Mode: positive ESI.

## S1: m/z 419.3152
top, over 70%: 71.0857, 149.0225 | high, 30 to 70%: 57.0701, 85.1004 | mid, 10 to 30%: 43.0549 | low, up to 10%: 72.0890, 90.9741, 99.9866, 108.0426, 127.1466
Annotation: Level 2: Bis(3,5,5-trimethylhexyl) phthalate | C26H42O4 | [M+H]+ | c1(C(=O)OCCC(C)CC(C)(C)C)ccccc1C(=O)OCCC(C)CC(C)(C)C Isomers are not excluded. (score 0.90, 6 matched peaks).
Peaks: 43.0549: C3H7+; 57.0701: C4H9+; 71.0857: C5H11+; 85.1004: C6H13+; 149.0225: C8H5O3+

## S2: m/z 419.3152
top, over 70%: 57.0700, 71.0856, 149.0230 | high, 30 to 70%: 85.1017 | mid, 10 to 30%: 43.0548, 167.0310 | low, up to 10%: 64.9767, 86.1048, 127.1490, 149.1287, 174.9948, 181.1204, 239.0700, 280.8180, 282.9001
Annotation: Level 2: Bis(3,5,5-trimethylhexyl) phthalate | C26H42O4 | [M+H]+ | CC(CCOC(=O)c1ccccc1C(=O)OCCC(C)CC(C)(C)C)CC(C)(C)C A positional isomer or stereoisomer could give the same spectrum. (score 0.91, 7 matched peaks).
Peaks: 43.0548: C3H7+; 57.0700: C4H9+; 71.0856: C5H11+; 85.1017: C6H13+; 149.0230: C8H5O3+

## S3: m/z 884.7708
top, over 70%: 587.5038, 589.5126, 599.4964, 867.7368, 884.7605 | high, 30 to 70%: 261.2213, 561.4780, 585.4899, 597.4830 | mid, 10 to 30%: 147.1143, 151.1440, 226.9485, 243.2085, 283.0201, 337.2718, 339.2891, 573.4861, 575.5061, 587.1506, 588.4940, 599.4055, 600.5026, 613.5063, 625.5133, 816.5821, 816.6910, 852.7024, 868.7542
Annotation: triacylglycerol; TG 53:5; C56H98O6; [M+NH4]+. Sum composition; the individual chains are not resolved.
Peaks: 261.2213: C18H29O+; 337.2718: C21H37O3+; 339.2891: C21H39O3+; 573.4861: C37H65O4+; 587.5038: C38H67O4+; 613.5063: C39H67NO4+•; 884.7605: C56H102NO6+ precursor

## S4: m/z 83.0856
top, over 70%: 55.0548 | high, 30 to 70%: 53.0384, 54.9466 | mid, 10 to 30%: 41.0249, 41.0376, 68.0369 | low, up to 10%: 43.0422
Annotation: Composition C6H11+; not identified further. Estimated probability 0.94.
Peaks: 41.0376: C3H5+ loss of C3H6; 53.0384: C4H5+ loss of C2H6; 55.0548: C4H7+ loss of C2H4

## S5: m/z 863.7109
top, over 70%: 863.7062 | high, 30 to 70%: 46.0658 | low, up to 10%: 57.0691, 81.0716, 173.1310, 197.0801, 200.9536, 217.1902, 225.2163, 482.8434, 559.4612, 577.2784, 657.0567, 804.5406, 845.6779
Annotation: Unassigned.

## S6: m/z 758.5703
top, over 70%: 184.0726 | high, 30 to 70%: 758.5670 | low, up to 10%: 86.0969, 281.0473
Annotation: PC 34:2, C42H80NO8P, [M+H]+; phosphatidylcholine by its class-specific fragments. Only the total of carbons and double bonds is known.
Peaks: 86.0969: C5H12N+; 184.0726: C5H15NO4P+; 758.5670: C42H81NO8P+ precursor

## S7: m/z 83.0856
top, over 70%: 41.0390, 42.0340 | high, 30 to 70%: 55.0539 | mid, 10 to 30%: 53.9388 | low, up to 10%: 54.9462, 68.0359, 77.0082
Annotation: Composition C6H11+; not identified further. Estimated probability 0.94.
Peaks: 41.0390: C3H5+ loss of C3H6; 55.0539: C4H7+ loss of C2H4

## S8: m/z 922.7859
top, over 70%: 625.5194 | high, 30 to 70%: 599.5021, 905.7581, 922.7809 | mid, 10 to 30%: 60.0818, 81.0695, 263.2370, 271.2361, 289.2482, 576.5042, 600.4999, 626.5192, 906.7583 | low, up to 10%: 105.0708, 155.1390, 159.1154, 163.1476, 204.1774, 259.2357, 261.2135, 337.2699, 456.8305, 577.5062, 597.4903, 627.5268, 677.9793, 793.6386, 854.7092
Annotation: The ion is best explained as C59H104NO6+.
Peaks: 81.0695: C6H9+; 163.1476: C12H19+; 263.2370: C18H31O+; 599.5021: C39H67O4+; 625.5194: C41H69O4+; 905.7581: C59H101O6+ loss of NH3; 922.7809: C59H104NO6+ precursor

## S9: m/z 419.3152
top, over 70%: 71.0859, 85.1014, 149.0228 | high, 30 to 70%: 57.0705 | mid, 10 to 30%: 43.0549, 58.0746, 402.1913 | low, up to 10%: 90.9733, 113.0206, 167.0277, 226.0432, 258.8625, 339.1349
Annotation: C26H42O4, seen as [M+H]+. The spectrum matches Bis(3,5,5-trimethylhexyl) phthalate, CC(CCOC(=O)c1ccccc1C(=O)OCCC(C)CC(C)(C)C)CC(C)(C)C (MSI level 2). Ambiguous: Maxacalcitol (C=C1C(=CC=C2CCCC3(C)C2CCC3C(C)OCCC(C)(C)O)CC(O)CC1O) fits too. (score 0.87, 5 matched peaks).
Peaks: 43.0549: C3H7+; 57.0705: C4H9+; 71.0859: C5H11+; 85.1014: C6H13+; 149.0228: C8H5O3+

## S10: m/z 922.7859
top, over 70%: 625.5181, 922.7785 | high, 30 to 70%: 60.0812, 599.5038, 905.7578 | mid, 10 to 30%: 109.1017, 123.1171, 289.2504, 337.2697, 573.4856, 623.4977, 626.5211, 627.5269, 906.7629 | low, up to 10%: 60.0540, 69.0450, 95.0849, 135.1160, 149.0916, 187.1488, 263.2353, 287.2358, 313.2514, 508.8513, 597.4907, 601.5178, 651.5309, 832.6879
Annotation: Composition C59H104NO6+; not identified further. Class: Glycerolipids. Estimated probability 0.99.
Peaks: 95.0849: C7H11+; 109.1017: C8H13+; 123.1171: C9H15+; 135.1160: C10H15+; 263.2353: C18H31O+; 287.2358: C20H31O+; 313.2514: C22H33O+; 573.4856: C37H65O4+; 599.5038: C39H67O4+; 601.5178: C39H69O4+; 625.5181: C41H69O4+; 651.5309: C43H71O4+; 905.7578: C59H101O6+ loss of NH3; 922.7785: C59H104NO6+ precursor

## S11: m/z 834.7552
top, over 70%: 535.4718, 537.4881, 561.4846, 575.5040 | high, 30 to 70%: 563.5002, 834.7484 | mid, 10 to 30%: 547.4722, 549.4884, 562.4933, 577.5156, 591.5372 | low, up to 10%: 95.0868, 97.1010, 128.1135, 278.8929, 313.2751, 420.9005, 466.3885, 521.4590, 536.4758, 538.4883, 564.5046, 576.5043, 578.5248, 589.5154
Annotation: [M+NH4]+ of TG 49:2, C52H96O6 (rule-based lipid annotation).
Peaks: 97.1010: C7H13+; 466.3885: C28H52NO4+; 535.4718: C34H63O4+; 537.4881: C34H65O4+; 547.4722: C35H63O4+; 549.4884: C35H65O4+; 561.4846: C36H65O4+; 562.4933: C36H66O4+•; 563.5002: C36H67O4+; 575.5040: C37H67O4+; 577.5156: C37H69O4+; 589.5154: C38H69O4+; 834.7484: C52H100NO6+ precursor

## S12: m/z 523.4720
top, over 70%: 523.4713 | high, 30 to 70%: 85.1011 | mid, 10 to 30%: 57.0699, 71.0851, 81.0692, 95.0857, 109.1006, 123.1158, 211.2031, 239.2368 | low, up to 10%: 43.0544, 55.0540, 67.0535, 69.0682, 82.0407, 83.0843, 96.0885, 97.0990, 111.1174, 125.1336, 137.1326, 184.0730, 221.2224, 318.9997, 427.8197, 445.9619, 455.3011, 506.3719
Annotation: Likely formula C33H64O5 ([M+H-H2O]+, ion C33H63O4+). Class: Glycerolipids. Estimated probability 0.92.
Peaks: 43.0544: C3H7+; 55.0540: C4H7+; 57.0699: C4H9+; 67.0535: C5H7+; 71.0851: C5H11+; 81.0692: C6H9+; 85.1011: C6H13+; 95.0857: C7H11+; 109.1006: C8H13+; 111.1174: C8H15+; 123.1158: C9H15+; 137.1326: C10H17+; 239.2368: C16H31O+; 523.4713: C33H63O4+ precursor

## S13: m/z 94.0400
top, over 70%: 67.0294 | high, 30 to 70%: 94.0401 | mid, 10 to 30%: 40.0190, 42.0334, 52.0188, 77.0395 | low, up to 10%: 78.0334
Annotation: Likely formula C4H3N3 ([M+H]+, ion C4H4N3+). Estimated probability 0.97.
Ranked candidates for C4H3N3 [M+H]+: 1H-imidazole-5-carbonitrile, N#Cc1cnc[nH]1 0.08; 2-(aminomethylidene)propanedinitrile, N#CC(C#N)=CN 0.07; not listed 0.85
Peaks: 40.0190: C2H2N+ loss of C2H2N2; 52.0188: C3H2N+ loss of CH2N2; 67.0294: C3H3N2+ loss of HCN; 94.0401: C4H4N3+ precursor

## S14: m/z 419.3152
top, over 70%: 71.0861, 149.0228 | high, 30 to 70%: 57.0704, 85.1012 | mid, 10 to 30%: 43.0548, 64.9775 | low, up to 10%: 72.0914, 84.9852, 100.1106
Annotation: Level 2: Bis(3,5,5-trimethylhexyl) phthalate | C26H42O4 | [M+H]+ | C(C)(CCOC(=O)c1ccccc1C(=O)OCCC(C)CC(C)(C)C)CC(C)(C)C Isomers are not excluded. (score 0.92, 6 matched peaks).
Peaks: 43.0548: C3H7+; 57.0704: C4H9+; 71.0861: C5H11+; 85.1012: C6H13+; 149.0228: C8H5O3+

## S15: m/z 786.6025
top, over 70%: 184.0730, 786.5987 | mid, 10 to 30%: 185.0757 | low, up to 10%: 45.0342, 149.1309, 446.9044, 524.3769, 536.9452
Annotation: [M+H]+ of PC 36:2, C44H84NO8P (rule-based lipid annotation). Only the total of carbons and double bonds is known.
Peaks: 45.0342: C2H5O+; 184.0730: C5H15NO4P+; 786.5987: C44H85NO8P+ precursor

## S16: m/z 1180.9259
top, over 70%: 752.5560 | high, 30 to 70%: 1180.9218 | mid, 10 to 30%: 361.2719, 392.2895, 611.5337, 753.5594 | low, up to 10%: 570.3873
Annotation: No annotation.

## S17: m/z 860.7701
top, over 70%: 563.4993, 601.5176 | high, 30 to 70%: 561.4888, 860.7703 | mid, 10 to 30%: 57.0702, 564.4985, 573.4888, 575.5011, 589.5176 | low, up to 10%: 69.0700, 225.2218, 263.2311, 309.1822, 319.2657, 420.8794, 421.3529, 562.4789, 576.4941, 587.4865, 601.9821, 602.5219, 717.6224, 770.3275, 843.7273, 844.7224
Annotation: [M+NH4]+ of TG 51:3, C54H98O6 (rule-based lipid annotation). Only the total of carbons and double bonds is known.
Peaks: 57.0702: C4H9+; 69.0700: C5H9+; 421.3529: C23H49O6+; 561.4888: C36H65O4+; 564.4985: C35H66NO4+; 573.4888: C37H65O4+; 575.5011: C37H67O4+; 589.5176: C38H69O4+; 601.5176: C39H69O4+; 860.7703: C54H102NO6+ precursor

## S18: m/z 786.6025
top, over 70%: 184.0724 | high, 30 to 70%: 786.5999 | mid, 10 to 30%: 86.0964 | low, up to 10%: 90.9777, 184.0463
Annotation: [M+H]+ of PC 36:2, C44H84NO8P (rule-based lipid annotation).
Peaks: 86.0964: C5H12N+; 184.0724: C5H15NO4P+; 786.5999: C44H85NO8P+ precursor

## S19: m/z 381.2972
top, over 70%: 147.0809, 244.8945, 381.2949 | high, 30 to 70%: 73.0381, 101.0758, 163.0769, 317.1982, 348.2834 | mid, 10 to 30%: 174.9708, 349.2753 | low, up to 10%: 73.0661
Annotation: Unknown.

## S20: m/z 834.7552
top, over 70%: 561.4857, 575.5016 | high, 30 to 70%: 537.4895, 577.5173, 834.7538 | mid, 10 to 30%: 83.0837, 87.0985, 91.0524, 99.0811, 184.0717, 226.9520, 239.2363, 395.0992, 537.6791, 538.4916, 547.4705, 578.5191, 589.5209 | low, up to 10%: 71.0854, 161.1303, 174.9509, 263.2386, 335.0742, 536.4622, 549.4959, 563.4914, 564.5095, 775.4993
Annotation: Lipid: TG 49:2 (C52H96O6, [M+NH4]+).
Peaks: 71.0854: C5H11+; 99.0811: C6H11O+; 239.2363: C16H31O+; 547.4705: C35H63O4+; 561.4857: C36H65O4+; 575.5016: C37H67O4+; 577.5173: C37H69O4+; 834.7538: C52H100NO6+ precursor

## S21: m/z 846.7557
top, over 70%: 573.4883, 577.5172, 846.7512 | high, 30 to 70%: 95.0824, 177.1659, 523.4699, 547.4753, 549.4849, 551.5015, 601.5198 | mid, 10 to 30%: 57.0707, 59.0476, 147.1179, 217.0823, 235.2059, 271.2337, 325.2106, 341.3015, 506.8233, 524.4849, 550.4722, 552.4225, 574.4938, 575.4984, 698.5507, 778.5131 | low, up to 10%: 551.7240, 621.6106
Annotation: [M+NH4]+ of TG 50:3, C53H96O6 (rule-based lipid annotation). Sum composition; the individual chains are not resolved.
Peaks: 57.0707: C4H9+; 235.2059: C16H27O+; 523.4699: C33H63O4+; 549.4849: C35H65O4+; 551.5015: C35H67O4+; 552.4225: C32H58NO6+; 573.4883: C37H65O4+; 577.5172: C37H69O4+; 601.5198: C39H69O4+; 846.7512: C53H100NO6+ precursor

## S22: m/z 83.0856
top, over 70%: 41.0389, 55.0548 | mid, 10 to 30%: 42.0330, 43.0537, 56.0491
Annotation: Composition C6H11+; not identified further. Estimated probability 0.94.
Peaks: 41.0389: C3H5+ loss of C3H6; 43.0537: C3H7+ loss of C3H4; 55.0548: C4H7+ loss of C2H4

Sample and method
Sample origin: Homo sapiens
Acquired on: 6545 Q-TOF LC/MS
Data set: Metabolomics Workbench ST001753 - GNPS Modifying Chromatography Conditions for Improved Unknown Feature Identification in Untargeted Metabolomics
Tags: GNPS
MassIVE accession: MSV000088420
